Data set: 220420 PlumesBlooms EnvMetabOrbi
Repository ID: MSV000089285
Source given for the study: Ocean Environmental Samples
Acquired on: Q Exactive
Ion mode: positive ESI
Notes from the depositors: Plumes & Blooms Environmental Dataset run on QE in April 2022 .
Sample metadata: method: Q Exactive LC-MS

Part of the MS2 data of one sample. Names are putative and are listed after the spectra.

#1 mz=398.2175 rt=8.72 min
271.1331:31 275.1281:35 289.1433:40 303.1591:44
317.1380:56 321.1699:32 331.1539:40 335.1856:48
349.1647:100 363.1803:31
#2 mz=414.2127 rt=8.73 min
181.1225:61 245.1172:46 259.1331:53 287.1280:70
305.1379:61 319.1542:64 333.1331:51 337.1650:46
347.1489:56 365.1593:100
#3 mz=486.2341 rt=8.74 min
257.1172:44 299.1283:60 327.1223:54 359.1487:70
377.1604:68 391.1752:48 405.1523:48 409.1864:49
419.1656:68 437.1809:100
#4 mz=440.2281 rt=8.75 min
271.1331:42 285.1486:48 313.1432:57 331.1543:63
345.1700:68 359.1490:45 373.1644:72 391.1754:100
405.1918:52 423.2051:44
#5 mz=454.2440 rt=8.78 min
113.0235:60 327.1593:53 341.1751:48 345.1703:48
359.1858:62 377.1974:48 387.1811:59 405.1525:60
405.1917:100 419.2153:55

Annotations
1 (398.2175): Ion C20H32NO7+, likely [M+NH4]+ of C20H28O7; structure open.
Assigned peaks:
271.1331 C17H19O3+
289.1433 C17H21O4+
303.1591 C18H23O4+ (loss of C2H9NO3)
317.1380 C18H21O5+ (loss of C2H11NO2)
321.1699 C18H25O5+ (loss of C2H7NO2)
331.1539 C19H23O5+ (loss of CH9NO2)
335.1856 C19H27O5+ (loss of CH5NO2)
349.1647 C19H25O6+ (loss of CH7NO)
363.1803 C20H27O6+ (loss of H2O + NH3)
2 (414.2127): Ion C20H32NO8+, likely [M+NH4]+ of C20H28O8; structure open.
Assigned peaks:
181.1225 C11H17O2+
287.1280 C17H19O4+
305.1379 C17H21O5+
319.1542 C18H23O5+ (loss of C2H9NO3)
333.1331 C18H21O6+ (loss of C2H11NO2)
337.1650 C18H25O6+ (loss of C2H7NO2)
347.1489 C19H23O6+ (loss of CH9NO2)
365.1593 C19H25O7+ (loss of CH7NO)
3 (486.2341): Ion C23H36NO10+, likely [M+NH4]+ of C23H32O10; structure open.
Assigned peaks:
257.1172 C16H17O3+
359.1487 C20H23O6+
377.1604 C20H25O7+
391.1752 C21H27O7+ (loss of C2H9NO3)
409.1864 C21H29O8+ (loss of C2H7NO2)
437.1809 C22H29O9+ (loss of CH7NO)
4 (440.2281): Ion C22H34NO8+, likely [M+NH4]+ of C22H30O8; structure open.
Assigned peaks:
313.1432 C19H21O4+
331.1543 C19H23O5+
345.1700 C20H25O5+ (loss of C2H9NO3)
359.1490 C20H23O6+ (loss of C2H11NO2)
373.1644 C21H25O6+ (loss of CH9NO2)
391.1754 C21H27O7+ (loss of CH7NO)
405.1918 C22H29O7+ (loss of H2O + NH3)
5 (454.2440): Ion C23H36NO8+, likely [M+NH4]+ of C23H32O8; structure open.
Assigned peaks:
113.0235 C5H5O3+
327.1593 C20H23O4+
341.1751 C21H25O4+
345.1703 C20H25O5+
359.1858 C21H27O5+ (loss of C2H9NO3)
377.1974 C21H29O6+ (loss of C2H7NO2)
387.1811 C22H27O6+ (loss of CH9NO2)
405.1917 C22H29O7+ (loss of CH7NO)
